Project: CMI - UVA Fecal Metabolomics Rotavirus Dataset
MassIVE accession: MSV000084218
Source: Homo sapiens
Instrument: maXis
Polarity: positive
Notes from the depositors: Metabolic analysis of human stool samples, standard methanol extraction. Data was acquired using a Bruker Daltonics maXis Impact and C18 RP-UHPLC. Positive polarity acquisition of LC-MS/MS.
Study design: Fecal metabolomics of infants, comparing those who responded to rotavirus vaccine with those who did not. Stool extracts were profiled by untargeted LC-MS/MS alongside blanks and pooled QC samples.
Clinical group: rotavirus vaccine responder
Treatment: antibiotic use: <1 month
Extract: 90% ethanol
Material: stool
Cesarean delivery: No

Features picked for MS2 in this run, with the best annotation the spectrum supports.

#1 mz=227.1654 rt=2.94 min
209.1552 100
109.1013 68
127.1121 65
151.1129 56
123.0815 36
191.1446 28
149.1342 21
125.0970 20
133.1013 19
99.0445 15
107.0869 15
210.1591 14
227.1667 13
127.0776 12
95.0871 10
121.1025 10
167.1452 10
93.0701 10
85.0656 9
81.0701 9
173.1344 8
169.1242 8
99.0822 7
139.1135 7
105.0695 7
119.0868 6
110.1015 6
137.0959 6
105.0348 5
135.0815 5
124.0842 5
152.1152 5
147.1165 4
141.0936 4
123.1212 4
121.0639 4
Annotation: Composition C13H23O3+; not identified further. Possibly formed in the source. Confidence 1.00.
Peak assignments: 81.0701 C6H9+ | 85.0656 C5H9O+ | 93.0701 C7H9+ | 99.0445 C5H7O2+ | 105.0348 C7H5O+ | 105.0695 C8H9+ | 107.0869 C8H11+ | 109.1013 C8H13+ | 119.0868 C9H11+ | 121.1025 C9H13+ | 123.0815 C8H11O+ | 125.0970 C8H13O+ | 127.1121 C8H15O+ | 133.1013 C10H13+ (C3H10O3 lost) | 137.0959 C9H13O+ (C4H10O2 lost) | 147.1165 C11H15+ (C2H8O3 lost) | 151.1129 C10H15O+ (C3H8O2 lost) | 191.1446 C13H19O+ (2 H2O lost) | 209.1552 C13H21O2+ (H2O lost) | 227.1667 C13H23O3+ (precursor)

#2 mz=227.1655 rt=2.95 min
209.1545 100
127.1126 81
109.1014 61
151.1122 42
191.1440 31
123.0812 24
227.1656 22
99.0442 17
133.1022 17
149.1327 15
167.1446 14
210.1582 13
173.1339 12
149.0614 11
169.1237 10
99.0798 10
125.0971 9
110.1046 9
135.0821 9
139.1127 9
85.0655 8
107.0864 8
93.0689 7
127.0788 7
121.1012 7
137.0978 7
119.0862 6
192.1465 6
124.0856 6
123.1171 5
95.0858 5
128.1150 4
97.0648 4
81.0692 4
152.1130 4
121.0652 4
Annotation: Composition C13H23O3+; not identified further. Possibly formed in the source. Confidence 1.00.
Peak assignments: 81.0692 C6H9+ | 85.0655 C5H9O+ | 95.0858 C7H11+ | 97.0648 C6H9O+ | 99.0442 C5H7O2+ | 99.0798 C6H11O+ | 107.0864 C8H11+ | 109.1014 C8H13+ | 119.0862 C9H11+ | 121.1012 C9H13+ | 123.0812 C8H11O+ | 123.1171 C9H15+ | 125.0971 C8H13O+ | 127.1126 C8H15O+ | 133.1022 C10H13+ (C3H10O3 lost) | 139.1127 C9H15O+ (C4H8O2 lost) | 149.1327 C11H17+ (C2H6O3 lost) | 151.1122 C10H15O+ (C3H8O2 lost) | 167.1446 C11H19O+ (C2H4O2 lost) | 169.1237 C10H17O2+ (C3H6O lost) | 173.1339 C13H17+ (3 H2O lost) | 191.1440 C13H19O+ (2 H2O lost) | 209.1545 C13H21O2+ (H2O lost) | 227.1656 C13H23O3+ (precursor)

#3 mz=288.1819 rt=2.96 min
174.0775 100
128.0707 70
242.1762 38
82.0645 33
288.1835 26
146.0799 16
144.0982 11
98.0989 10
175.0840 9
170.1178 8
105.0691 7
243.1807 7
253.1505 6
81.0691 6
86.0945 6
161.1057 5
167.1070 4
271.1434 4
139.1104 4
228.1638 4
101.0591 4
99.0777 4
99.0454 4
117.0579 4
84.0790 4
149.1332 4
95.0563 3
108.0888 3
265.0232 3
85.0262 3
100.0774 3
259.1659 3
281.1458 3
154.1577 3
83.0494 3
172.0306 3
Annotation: C14H26NO5+; most likely C14H25NO5 as [M+H]+. No structure assigned. Likely class: Carboxylic acids and derivatives. Confidence 0.95.
Peak assignments: 81.0691 C6H9+ | 82.0645 C5H8N+ | 128.0707 C6H10NO2+ | 167.1070 C10H15O2+ | 170.1178 C9H16NO2+ | 174.0775 C7H12NO4+ | 242.1762 C13H24NO3+ (CH2O2 lost) | 288.1835 C14H26NO5+ (precursor)

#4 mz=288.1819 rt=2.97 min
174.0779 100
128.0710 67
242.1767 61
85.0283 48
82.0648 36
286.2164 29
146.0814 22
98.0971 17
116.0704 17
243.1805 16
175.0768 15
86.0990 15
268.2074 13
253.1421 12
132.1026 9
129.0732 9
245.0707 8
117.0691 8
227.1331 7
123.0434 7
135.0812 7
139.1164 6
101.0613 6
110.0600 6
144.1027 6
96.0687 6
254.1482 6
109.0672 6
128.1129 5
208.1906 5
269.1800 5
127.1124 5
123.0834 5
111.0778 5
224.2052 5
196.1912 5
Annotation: CAR 7:1;O, C14H25NO5, [M+H]+; acylcarnitine by its class-specific fragments. Only the carbons, unsaturation and extra oxygens of the chain are known.
Peak assignments: 82.0648 C5H8N+ | 85.0283 C4H5O2+ | 98.0971 C6H12N+ | 110.0600 C6H8NO+ | 116.0704 C5H10NO2+ | 123.0434 C7H7O2+ | 127.1124 C8H15O+ | 128.0710 C6H10NO2+ | 132.1026 C6H14NO2+ | 135.0812 C9H11O+ | 144.1027 C7H14NO2+ | 146.0814 C6H12NO3+ | 174.0779 C7H12NO4+ | 175.0768 C11H11O2+ | 242.1767 C13H24NO3+ (CH2O2 lost)

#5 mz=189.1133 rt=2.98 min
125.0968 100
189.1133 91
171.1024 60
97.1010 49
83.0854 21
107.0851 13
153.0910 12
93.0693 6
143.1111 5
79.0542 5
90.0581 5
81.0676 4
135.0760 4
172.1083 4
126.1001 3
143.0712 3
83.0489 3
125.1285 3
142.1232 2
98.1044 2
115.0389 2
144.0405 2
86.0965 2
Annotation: [M+H]+, C9H16O4, O=C(O)CCCCCCCC(=O)O, Azelaic acid [level 2] In shorthand, FA 9:1;O2. Compound class: Fatty Acyls.
Peak assignments: 83.0489 C5H7O+ | 83.0854 C6H11+ | 93.0693 C7H9+ (C2H8O4 lost) | 97.1010 C7H13+ (C2H4O4 lost) | 107.0851 C8H11+ (CH6O4 lost) | 125.0968 C8H13O+ (CH2O2 + H2O lost) | 153.0910 C9H13O2+ (2 H2O lost) | 171.1024 C9H15O3+ (H2O lost) | 189.1133 C9H17O4+ (precursor)

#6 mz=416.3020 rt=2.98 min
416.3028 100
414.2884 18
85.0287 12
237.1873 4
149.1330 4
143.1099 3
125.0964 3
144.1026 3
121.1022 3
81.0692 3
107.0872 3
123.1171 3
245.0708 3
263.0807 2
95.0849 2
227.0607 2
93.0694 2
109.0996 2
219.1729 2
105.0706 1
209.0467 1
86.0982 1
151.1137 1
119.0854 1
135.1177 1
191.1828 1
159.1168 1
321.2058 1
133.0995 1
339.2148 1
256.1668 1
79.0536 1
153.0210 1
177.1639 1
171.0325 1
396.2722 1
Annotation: Fragments are those of a acylcarnitine. Mass fits CAR 15:1;O2, C22H41NO6, as [M+H]+.
Peak assignments: 79.0536 C6H7+ | 81.0692 C6H9+ | 85.0287 C4H5O2+ | 93.0694 C7H9+ | 95.0849 C7H11+ | 105.0706 C8H9+ | 119.0854 C9H11+ | 121.1022 C9H13+ | 123.1171 C9H15+ | 125.0964 C8H13O+ | 135.1177 C10H15+ | 144.1026 C7H14NO2+ | 149.1330 C11H17+ | 159.1168 C12H15+ | 177.1639 C13H21+ | 237.1873 C15H25O2+ | 321.2058 C19H29O4+ (C3H13NO2 lost) | 416.3028 C22H42NO6+ (precursor)

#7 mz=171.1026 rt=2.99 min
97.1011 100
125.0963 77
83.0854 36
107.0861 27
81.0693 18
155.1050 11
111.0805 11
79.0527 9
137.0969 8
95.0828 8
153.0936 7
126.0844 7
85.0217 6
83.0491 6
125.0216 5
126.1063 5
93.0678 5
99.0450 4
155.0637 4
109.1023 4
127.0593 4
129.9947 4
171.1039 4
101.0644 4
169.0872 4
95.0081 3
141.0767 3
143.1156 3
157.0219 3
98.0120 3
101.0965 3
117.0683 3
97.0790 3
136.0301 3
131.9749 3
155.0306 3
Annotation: Composition C9H15O3+; not identified further. Confidence 1.00.
Peak assignments: 81.0693 C6H9+ (C3H6O3 lost) | 83.0491 C5H7O+ (C4H8O2 lost) | 83.0854 C6H11+ (C3H4O3 lost) | 97.1011 C7H13+ (C2H2O3 lost) | 99.0450 C5H7O2+ (C4H8O lost) | 107.0861 C8H11+ (CH2O2 + H2O lost) | 111.0805 C7H11O+ (C2H4O2 lost) | 125.0963 C8H13O+ (CH2O2 lost) | 171.1039 C9H15O3+ (precursor)

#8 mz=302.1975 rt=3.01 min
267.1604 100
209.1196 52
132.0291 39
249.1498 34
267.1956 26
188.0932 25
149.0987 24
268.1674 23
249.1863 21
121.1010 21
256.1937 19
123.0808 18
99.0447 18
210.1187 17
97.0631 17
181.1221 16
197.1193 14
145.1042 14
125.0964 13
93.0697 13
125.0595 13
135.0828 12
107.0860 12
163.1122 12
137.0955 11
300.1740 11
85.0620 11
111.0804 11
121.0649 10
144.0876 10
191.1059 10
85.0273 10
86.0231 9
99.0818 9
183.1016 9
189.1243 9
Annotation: Composition C15H28NO5+; not identified further. Confidence 0.98.
Peak assignments: 93.0697 C7H9+ | 99.0447 C5H7O2+ | 99.0818 C6H11O+ | 107.0860 C8H11+ | 111.0804 C7H11O+ | 121.0649 C8H9O+ | 121.1010 C9H13+ | 123.0808 C8H11O+ | 125.0595 C7H9O2+ | 125.0964 C8H13O+ | 137.0955 C9H13O+ | 163.1122 C11H15O+ | 181.1221 C11H17O2+ | 183.1016 C10H15O3+ | 188.0932 C8H14NO4+ | 197.1193 C14H15N+• | 249.1498 C15H21O3+ (2 H2O + NH3 lost) | 267.1604 C15H23O4+ (H2O + NH3 lost) | 268.1674 C15H24O4+•
